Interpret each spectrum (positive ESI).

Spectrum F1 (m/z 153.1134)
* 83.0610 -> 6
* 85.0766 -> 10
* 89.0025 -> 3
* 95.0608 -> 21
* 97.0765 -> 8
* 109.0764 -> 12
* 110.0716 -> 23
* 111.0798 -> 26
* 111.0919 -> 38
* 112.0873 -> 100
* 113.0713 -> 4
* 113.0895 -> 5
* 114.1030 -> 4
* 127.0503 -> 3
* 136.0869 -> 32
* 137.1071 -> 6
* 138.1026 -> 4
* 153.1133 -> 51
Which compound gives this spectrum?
Composition C7H13N4+; not identified further. Observed at 6.9 min.
Peak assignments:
- m/z 83.0610 C4H7N2+ loss of C3H6N2
- m/z 85.0766 C4H9N2+ loss of C3H4N2
- m/z 95.0608 C5H7N2+ loss of C2H6N2
- m/z 97.0765 C5H9N2+ loss of C2H4N2
- m/z 109.0764 C6H9N2+ loss of CH4N2
- m/z 110.0716 C5H8N3+ loss of C2H5N
- m/z 111.0919 C6H11N2+ loss of CH2N2
- m/z 112.0873 C5H10N3+ loss of C2H3N
- m/z 114.1030 C5H12N3+ loss of C2HN
- m/z 136.0869 C7H10N3+ loss of NH3
- m/z 153.1133 precursor

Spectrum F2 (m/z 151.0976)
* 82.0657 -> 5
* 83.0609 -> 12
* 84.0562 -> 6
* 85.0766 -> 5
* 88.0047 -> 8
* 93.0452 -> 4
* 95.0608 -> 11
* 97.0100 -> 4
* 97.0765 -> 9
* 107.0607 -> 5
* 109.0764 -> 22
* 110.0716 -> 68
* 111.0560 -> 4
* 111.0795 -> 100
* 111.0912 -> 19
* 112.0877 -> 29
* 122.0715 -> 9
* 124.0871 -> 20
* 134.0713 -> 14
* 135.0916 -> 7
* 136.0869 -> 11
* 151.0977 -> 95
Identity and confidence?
Composition C7H11N4+; not identified further. Observed at 7.0 min.
Peak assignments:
- m/z 82.0657 C5H8N+ loss of C2H3N3
- m/z 83.0609 C4H7N2+ loss of C3H4N2
- m/z 84.0562 C3H6N3+ loss of C4H5N
- m/z 85.0766 C4H9N2+ loss of C3H2N2
- m/z 93.0452 C5H5N2+ loss of C2H6N2
- m/z 95.0608 C5H7N2+ loss of C2H4N2
- m/z 97.0765 C5H9N2+ loss of C2H2N2
- m/z 107.0607 C6H7N2+ loss of CH4N2
- m/z 109.0764 C6H9N2+ loss of CH2N2
- m/z 110.0716 C5H8N3+ loss of C2H3N
- m/z 111.0912 C6H11N2+ loss of CN2
- m/z 112.0877 C5H10N3+ loss of C2HN
- m/z 122.0715 C6H8N3+ loss of CH3N
- m/z 124.0871 C6H10N3+ loss of HCN
- m/z 134.0713 C7H8N3+ loss of NH3
- m/z 151.0977 precursor

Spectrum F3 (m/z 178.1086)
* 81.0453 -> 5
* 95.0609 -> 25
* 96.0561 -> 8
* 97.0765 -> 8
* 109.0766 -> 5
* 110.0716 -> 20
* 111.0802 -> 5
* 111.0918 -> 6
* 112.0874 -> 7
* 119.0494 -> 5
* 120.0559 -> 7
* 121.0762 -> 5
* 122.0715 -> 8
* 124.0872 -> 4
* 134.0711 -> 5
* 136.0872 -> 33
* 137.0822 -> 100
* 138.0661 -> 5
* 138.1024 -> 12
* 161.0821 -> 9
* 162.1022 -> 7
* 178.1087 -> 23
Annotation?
Composition C8H12N5+; not identified further. Observed at 7.0 min.
Peak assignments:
- m/z 81.0453 C4H5N2+ loss of C4H7N3
- m/z 95.0609 C5H7N2+ loss of C3H5N3
- m/z 96.0561 C4H6N3+ loss of C4H6N2
- m/z 97.0765 C5H9N2+ loss of C3H3N3
- m/z 109.0766 C6H9N2+ loss of C2H3N3
- m/z 110.0716 C5H8N3+ loss of C3H4N2
- m/z 111.0918 C6H11N2+ loss of C2HN3
- m/z 112.0874 C5H10N3+ loss of C3H2N2
- m/z 120.0559 C6H6N3+ loss of C2H6N2
- m/z 121.0762 C7H9N2+ loss of CH3N3
- m/z 122.0715 C6H8N3+ loss of C2H4N2
- m/z 124.0872 C6H10N3+ loss of C2H2N2
- m/z 134.0711 C7H8N3+ loss of CH4N2
- m/z 136.0872 C7H10N3+ loss of CH2N2
- m/z 137.0822 C6H9N4+ loss of C2H3N
- m/z 138.1024 C7H12N3+ loss of CN2
- m/z 161.0821 C8H9N4+ loss of NH3
- m/z 178.1087 precursor

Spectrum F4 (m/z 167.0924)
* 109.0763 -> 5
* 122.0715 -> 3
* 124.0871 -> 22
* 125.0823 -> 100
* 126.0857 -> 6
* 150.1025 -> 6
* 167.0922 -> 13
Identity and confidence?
C7H11N4O+; most likely C7H10N4O as [M+H]+. No structure assigned. Class: Organonitrogen compounds. Observed at 7.2 min.
Peak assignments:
- m/z 109.0763 C6H9N2+ loss of CH2N2O
- m/z 124.0871 C6H10N3+ loss of HNCO
- m/z 125.0823 C5H9N4+ loss of C2H2O
- m/z 167.0922 precursor
Candidates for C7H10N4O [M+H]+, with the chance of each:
- CC(=O)Nc1nc(C)nc(C)n1 (in silico): 6%
- CC(=O)Nc1nnc(C)c(C)n1 (in silico): 5%
- N-[6-(methylamino)pyrimidin-4-yl]acetamide, CNc1cc(NC(C)=O)ncn1: 4%
- none of these: 85%

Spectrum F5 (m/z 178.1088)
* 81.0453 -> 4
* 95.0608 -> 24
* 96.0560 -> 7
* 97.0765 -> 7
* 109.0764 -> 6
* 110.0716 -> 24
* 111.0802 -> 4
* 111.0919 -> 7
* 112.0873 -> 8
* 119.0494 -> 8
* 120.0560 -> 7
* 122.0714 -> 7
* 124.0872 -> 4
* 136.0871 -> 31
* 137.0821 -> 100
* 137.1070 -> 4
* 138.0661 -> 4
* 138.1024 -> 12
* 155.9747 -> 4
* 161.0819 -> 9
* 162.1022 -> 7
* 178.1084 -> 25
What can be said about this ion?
Composition C8H12N5+; not identified further. Observed at 7.4 min.
Peak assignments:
- m/z 81.0453 C4H5N2+ loss of C4H7N3
- m/z 95.0608 C5H7N2+ loss of C3H5N3
- m/z 96.0560 C4H6N3+ loss of C4H6N2
- m/z 97.0765 C5H9N2+ loss of C3H3N3
- m/z 109.0764 C6H9N2+ loss of C2H3N3
- m/z 110.0716 C5H8N3+ loss of C3H4N2
- m/z 111.0919 C6H11N2+ loss of C2HN3
- m/z 112.0873 C5H10N3+ loss of C3H2N2
- m/z 120.0560 C6H6N3+ loss of C2H6N2
- m/z 122.0714 C6H8N3+ loss of C2H4N2
- m/z 124.0872 C6H10N3+ loss of C2H2N2
- m/z 136.0871 C7H10N3+ loss of CH2N2
- m/z 137.0821 C6H9N4+ loss of C2H3N
- m/z 138.1024 C7H12N3+ loss of CN2
- m/z 161.0819 C8H9N4+ loss of NH3
- m/z 178.1084 precursor

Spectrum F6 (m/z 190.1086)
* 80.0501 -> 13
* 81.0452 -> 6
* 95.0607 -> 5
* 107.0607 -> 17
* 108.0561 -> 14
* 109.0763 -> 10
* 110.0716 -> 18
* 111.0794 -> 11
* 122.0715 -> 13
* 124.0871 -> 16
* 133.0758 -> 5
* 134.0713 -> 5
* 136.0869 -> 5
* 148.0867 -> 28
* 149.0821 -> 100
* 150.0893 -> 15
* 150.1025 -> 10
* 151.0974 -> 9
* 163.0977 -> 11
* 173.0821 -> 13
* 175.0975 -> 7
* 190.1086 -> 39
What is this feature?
Composition C9H12N5+; not identified further. Observed at 7.5 min.
Peak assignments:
- m/z 80.0501 C5H6N+
- m/z 81.0452 C4H5N2+
- m/z 95.0607 C5H7N2+ loss of C4H5N3
- m/z 107.0607 C6H7N2+ loss of C3H5N3
- m/z 108.0561 C5H6N3+ loss of C4H6N2
- m/z 109.0763 C6H9N2+ loss of C3H3N3
- m/z 110.0716 C5H8N3+ loss of C4H4N2
- m/z 122.0715 C6H8N3+ loss of C3H4N2
- m/z 124.0871 C6H10N3+ loss of C3H2N2
- m/z 134.0713 C7H8N3+ loss of C2H4N2
- m/z 136.0869 C7H10N3+ loss of C2H2N2
- m/z 148.0867 C8H10N3+ loss of CH2N2
- m/z 149.0821 C7H9N4+ loss of C2H3N
- m/z 150.0893 C7H10N4+•
- m/z 150.1025 C8H12N3+ loss of CN2
- m/z 151.0974 C7H11N4+ loss of C2HN
- m/z 163.0977 C8H11N4+ loss of HCN
- m/z 173.0821 C9H9N4+ loss of NH3
- m/z 190.1086 precursor

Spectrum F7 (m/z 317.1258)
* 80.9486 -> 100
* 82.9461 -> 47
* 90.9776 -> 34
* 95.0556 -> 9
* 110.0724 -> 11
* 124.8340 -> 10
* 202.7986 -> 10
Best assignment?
Not annotated. Observed at 7.7 min.

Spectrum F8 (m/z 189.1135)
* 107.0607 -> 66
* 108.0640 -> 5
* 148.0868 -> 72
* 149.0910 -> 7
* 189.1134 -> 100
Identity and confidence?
Composition C10H13N4+; not identified further. Observed at 7.8 min.
Peak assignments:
- m/z 107.0607 C6H7N2+ loss of C4H6N2
- m/z 148.0868 C8H10N3+ loss of C2H3N
- m/z 189.1134 precursor

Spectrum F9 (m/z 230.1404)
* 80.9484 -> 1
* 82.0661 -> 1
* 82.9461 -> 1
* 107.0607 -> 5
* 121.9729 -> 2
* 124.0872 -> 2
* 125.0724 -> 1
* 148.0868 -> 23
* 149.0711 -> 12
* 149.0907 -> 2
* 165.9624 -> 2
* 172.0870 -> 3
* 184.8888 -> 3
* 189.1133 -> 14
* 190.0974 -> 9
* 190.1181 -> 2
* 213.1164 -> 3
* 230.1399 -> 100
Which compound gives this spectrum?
Composition C12H16N5+; not identified further. Observed at 7.8 min.
Peak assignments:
- m/z 107.0607 C6H7N2+
- m/z 124.0872 C6H10N3+
- m/z 148.0868 C8H10N3+ loss of C4H6N2
- m/z 172.0870 C10H10N3+ loss of C2H6N2
- m/z 189.1133 C10H13N4+ loss of C2H3N
- m/z 230.1399 precursor

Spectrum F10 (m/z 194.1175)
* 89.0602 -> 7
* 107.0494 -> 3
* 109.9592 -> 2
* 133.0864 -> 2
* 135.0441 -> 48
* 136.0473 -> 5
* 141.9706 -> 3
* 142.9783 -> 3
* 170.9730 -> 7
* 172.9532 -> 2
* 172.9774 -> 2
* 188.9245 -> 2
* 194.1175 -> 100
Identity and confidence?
Composition C11H16NO2+; not identified further. Observed at 8.6 min.
Peak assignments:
- m/z 107.0494 C7H7O+ loss of C4H9NO
- m/z 135.0441 C8H7O2+ loss of C3H9N
- m/z 194.1175 precursor

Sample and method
Listed for the study as a whole: Homo sapiens, environmental samples
Acquired on: Orbitrap (Q-Exactive)
Study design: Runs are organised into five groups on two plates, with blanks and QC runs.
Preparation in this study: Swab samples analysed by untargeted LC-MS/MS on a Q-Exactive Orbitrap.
Material: swab
Repository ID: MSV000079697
